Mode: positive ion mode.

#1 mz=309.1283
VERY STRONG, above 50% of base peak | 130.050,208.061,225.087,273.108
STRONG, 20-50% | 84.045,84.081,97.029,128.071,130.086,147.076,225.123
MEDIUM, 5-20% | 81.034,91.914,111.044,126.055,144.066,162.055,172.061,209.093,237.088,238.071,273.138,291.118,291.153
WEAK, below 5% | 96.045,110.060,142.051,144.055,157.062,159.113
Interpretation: Ion C11H21N2O8+, likely [M+H]+ of C11H20N2O8; structure open. Retention 0.4 min.
Candidates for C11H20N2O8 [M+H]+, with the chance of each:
NC(=O)CCC(NCC(=O)C(O)C(O)C(O)CO)C(=O)O (48%)
not listed (52%)
Peak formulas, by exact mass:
291.118 C11H19N2O7+ loss of H2O
273.108 C11H17N2O6+ loss of 2 H2O
238.071 C11H12NO5+ loss of H9NO3
237.088 C11H13N2O4+ loss of H8O4
225.087 C10H13N2O4+ loss of CH8O4
209.093 C10H13N2O3+
208.061 C10H10NO4+
172.061 C7H10NO4+
162.055 C9H8NO2+
159.113 C7H15N2O2+
147.076 C5H11N2O3+
144.066 C6H10NO3+
130.086 C6H12NO2+
130.050 C5H8NO3+
128.071 C6H10NO2+
126.055 C6H8NO2+
111.044 C6H7O2+
97.029 C5H5O2+
96.045 C5H6NO+
84.081 C5H10N+
84.045 C4H6NO+
81.034 C5H5O+

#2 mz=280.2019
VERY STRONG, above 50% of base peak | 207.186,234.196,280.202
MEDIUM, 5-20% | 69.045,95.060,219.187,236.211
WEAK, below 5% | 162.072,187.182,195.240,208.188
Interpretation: Composition C15H26N3O2+; not identified further. Retention 2.8 min.
Peak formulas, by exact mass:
280.202 precursor
236.211 C14H26N3+ loss of CO2
234.196 C14H24N3+ loss of CH2O2
207.186 C13H23N2+ loss of C2H3NO2
95.060 C5H7N2+
69.045 C3H5N2+

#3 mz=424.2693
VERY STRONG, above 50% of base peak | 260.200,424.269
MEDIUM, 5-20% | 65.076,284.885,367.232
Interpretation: Composition C23H38NO6+; not identified further. Retention 3.5 min.
Peak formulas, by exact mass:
424.269 precursor
260.200 C17H26NO+

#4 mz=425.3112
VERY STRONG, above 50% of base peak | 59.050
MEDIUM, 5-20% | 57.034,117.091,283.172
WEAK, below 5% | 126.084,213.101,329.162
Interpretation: Best structure, with high confidence: PPG (7), CC(O)COC(C)COC(C)COC(C)COC(C)COC(C)COC(C)CO (C21H44O8, [M+H]+). Retention 4.2 min.
Candidates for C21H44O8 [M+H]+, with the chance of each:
PPG (7), CC(O)COC(C)COC(C)COC(C)COC(C)COC(C)COC(C)CO (96%)
not listed (4%)
Peak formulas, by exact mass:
117.091 C6H13O2+
59.050 C3H7O+
57.034 C3H5O+

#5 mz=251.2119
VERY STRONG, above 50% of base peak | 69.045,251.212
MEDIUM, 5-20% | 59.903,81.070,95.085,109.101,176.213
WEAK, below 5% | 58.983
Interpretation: Ion C15H27N2O+, likely [M+H]+ of C15H26N2O; structure open. Retention 4.4 min.
Candidates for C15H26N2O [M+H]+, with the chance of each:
2-imidazol-1-ylcyclododecan-1-ol, OC1CCCCCCCCCCC1n1ccnc1 (46%)
2-pyrazol-1-ylcyclododecan-1-ol, OC1CCCCCCCCCCC1n1cccn1 (10%)
1-imidazol-1-yldodecan-1-one, CCCCCCCCCCCC(=O)n1ccnc1 (3%)
not listed (41%)
Peak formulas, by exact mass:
251.212 precursor
109.101 C8H13+
95.085 C7H11+
81.070 C6H9+
69.045 C3H5N2+

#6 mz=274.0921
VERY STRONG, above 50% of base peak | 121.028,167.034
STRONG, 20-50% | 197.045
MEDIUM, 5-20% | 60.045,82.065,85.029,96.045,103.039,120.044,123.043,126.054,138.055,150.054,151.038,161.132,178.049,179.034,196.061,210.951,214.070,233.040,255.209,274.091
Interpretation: Composition C11H16NO7+; not identified further. Retention 4.4 min.
Peak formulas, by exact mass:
274.091 precursor
214.070 C9H12NO5+ loss of C2H4O2
197.045 C9H9O5+ loss of C2H7NO2
196.061 C9H10NO4+ loss of C2H6O3
179.034 C9H7O4+ loss of C2H9NO3
167.034 C8H7O4+
151.038 C8H7O3+
150.054 C8H8NO2+
138.055 C7H8NO2+
126.054 C6H8NO2+
123.043 C7H7O2+
121.028 C7H5O2+
120.044 C7H6NO+
103.039 C4H7O3+
96.045 C5H6NO+
85.029 C4H5O2+
82.065 C5H8N+
60.045 C2H6NO+

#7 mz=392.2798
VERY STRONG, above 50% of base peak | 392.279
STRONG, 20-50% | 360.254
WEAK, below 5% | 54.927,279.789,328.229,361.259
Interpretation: Composition C23H38NO4+; not identified further. Likely class: Prenol lipids. Retention 5.0 min.
Candidates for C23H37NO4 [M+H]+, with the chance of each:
CCN1CC2(C)CCC(OC)C34C5CC6C(OC)CC(O)(C(CC23)C14)C5C6O (33%)
CCN1CC2(C)CCC(O)C34C5CC6C(OC)CC(O)(C(CC23)C14)C5C6OC (14%)
CCN1CC2CCC(OC)C34C2CC(C)(C13)C1(O)CC(OC)C2CC4C1C2O (9%)
not listed (44%)
Peak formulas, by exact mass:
392.279 precursor
360.254 C22H34NO3+ loss of CH4O

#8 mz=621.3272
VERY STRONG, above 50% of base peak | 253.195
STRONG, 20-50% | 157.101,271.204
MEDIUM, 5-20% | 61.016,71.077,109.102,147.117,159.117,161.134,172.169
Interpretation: Composition C33H49O11+; not identified further. Retention 5.3 min.
Peak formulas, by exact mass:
271.204 C19H27O+
253.195 C19H25+
159.117 C12H15+
157.101 C12H13+
147.117 C11H15+
109.102 C8H13+

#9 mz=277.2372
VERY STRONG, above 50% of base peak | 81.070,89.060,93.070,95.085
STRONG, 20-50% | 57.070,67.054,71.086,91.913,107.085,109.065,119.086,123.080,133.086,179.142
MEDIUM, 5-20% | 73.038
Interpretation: Ion C15H33O4+, likely [M+H]+ of C15H32O4; structure open. Retention 5.9 min.
Peak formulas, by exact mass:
123.080 C8H11O+
119.086 C9H11+
109.065 C7H9O+
107.085 C8H11+
95.085 C7H11+
93.070 C7H9+
81.070 C6H9+
71.086 C5H11+
67.054 C5H7+
57.070 C4H9+

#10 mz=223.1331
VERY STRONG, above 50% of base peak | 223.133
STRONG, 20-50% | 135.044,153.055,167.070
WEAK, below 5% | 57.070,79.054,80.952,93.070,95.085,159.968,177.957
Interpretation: Composition C13H19O3+; not identified further. Retention 6.0 min.
Peak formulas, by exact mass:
223.133 precursor
167.070 C9H11O3+ loss of C4H8
153.055 C8H9O3+ loss of C5H10
135.044 C8H7O2+ loss of C5H12O
95.085 C7H11+
93.070 C7H9+
79.054 C6H7+
57.070 C4H9+

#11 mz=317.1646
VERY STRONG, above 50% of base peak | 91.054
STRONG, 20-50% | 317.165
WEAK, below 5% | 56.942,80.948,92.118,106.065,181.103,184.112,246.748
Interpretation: Ion C21H21N2O+, likely [M+H]+ of C21H20N2O; structure open. Retention 6.1 min.
Candidates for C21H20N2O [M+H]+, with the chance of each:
N,N-dibenzyl-N'-phenylurea, O=C(Nc1ccccc1)N(Cc1ccccc1)Cc1ccccc1 (48%)
O=C(NCc1ccccc1)N(Cc1ccccc1)c1ccccc1 (3%)
not listed (49%)
Peak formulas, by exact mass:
317.165 precursor
106.065 C7H8N+
91.054 C7H7+

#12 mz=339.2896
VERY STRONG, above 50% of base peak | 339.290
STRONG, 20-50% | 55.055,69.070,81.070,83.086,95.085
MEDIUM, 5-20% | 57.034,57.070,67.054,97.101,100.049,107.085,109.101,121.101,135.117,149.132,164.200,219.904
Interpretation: Composition C21H39O3+; not identified further. Retention 6.2 min.
Peak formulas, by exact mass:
339.290 precursor
149.132 C11H17+
135.117 C10H15+
121.101 C9H13+
109.101 C8H13+
107.085 C8H11+
97.101 C7H13+
95.085 C7H11+
83.086 C6H11+
81.070 C6H9+
69.070 C5H9+
67.054 C5H7+
57.070 C4H9+
57.034 C3H5O+
55.055 C4H7+

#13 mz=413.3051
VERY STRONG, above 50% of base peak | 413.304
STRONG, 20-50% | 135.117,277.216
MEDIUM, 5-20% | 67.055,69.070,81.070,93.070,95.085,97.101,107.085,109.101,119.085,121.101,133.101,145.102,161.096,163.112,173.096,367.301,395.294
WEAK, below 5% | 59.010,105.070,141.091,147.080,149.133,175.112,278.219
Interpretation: Composition C27H41O3+; not identified further. Likely class: Steroids and steroid derivatives. Retention 7.3 min.
Peak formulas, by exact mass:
413.304 precursor
395.294 C27H39O2+ loss of H2O
367.301 C26H39O+ loss of CH2O2
277.216 C18H29O2+
175.112 C12H15O+
173.096 C12H13O+
163.112 C11H15O+
161.096 C11H13O+
149.133 C11H17+
147.080 C10H11O+
145.102 C11H13+
141.091 C8H13O2+
135.117 C10H15+
133.101 C10H13+
121.101 C9H13+
119.085 C9H11+
109.101 C8H13+
107.085 C8H11+
105.070 C8H9+
97.101 C7H13+
95.085 C7H11+
93.070 C7H9+
81.070 C6H9+
69.070 C5H9+
67.055 C5H7+

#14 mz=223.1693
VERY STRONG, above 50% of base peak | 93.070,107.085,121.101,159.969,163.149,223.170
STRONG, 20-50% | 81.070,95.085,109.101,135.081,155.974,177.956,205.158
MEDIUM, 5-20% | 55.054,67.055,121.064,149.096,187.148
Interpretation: Composition C14H23O2+; not identified further. Retention 7.6 min.
Peak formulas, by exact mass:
223.170 precursor
205.158 C14H21O+ loss of H2O
187.148 C14H19+ loss of 2 H2O
163.149 C12H19+ loss of C2H4O2
149.096 C10H13O+ loss of C4H10O
135.081 C9H11O+ loss of C5H12O
121.101 C9H13+
121.064 C8H9O+
109.101 C8H13+
107.085 C8H11+
95.085 C7H11+
93.070 C7H9+
81.070 C6H9+
67.055 C5H7+
55.054 C4H7+

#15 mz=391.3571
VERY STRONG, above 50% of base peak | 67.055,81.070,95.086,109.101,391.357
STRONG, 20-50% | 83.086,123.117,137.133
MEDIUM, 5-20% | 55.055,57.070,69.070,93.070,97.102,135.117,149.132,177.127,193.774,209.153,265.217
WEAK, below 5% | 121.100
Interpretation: Composition C26H47O2+; not identified further. Likely class: Fatty Acyls. Retention 8.6 min.
Peak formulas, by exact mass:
391.357 precursor
265.217 C17H29O2+
209.153 C13H21O2+
177.127 C12H17O+
149.132 C11H17+
137.133 C10H17+
135.117 C10H15+
123.117 C9H15+
121.100 C9H13+
109.101 C8H13+
97.102 C7H13+
95.086 C7H11+
93.070 C7H9+
83.086 C6H11+
81.070 C6H9+
69.070 C5H9+
67.055 C5H7+
57.070 C4H9+
55.055 C4H7+

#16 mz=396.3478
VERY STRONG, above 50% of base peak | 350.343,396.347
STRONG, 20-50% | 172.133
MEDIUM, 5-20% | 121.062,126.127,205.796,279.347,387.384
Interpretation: Ion C24H46NO3+, likely [M+H]+ of C24H45NO3; structure open. Retention 8.8 min.
Peak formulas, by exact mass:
396.347 precursor
350.343 C23H44NO+ loss of CH2O2
172.133 C9H18NO2+
126.127 C8H16N+

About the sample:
Species: Homo sapiens
Instrument: Q Exactive
Study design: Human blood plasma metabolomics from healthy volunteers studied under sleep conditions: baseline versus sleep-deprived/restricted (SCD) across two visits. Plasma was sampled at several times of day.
Sampling clock time: 11:15
Extract: methanol-water (4:1)
Material: blood plasma
Method: C18 positive mode Q Exactive
Time: Visit2
Clinical group: sleep deprivation
Dataset: ONR Primary - Human-Plasma
